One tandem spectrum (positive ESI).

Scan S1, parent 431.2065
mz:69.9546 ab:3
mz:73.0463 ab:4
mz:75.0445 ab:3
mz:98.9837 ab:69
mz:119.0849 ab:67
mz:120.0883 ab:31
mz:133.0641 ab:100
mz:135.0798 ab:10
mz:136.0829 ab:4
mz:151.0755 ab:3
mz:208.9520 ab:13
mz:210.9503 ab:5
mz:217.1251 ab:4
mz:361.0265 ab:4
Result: The ion is C24H31O7+. RT 12.8 min.

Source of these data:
Species: Homo sapiens
Instrument: Orbitrap Eclipse
Preparation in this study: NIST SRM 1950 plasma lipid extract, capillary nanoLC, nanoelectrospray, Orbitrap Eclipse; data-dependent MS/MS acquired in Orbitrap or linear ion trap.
Sample metadata: material: plasma (NIST SRM 1950 reference material)
Study: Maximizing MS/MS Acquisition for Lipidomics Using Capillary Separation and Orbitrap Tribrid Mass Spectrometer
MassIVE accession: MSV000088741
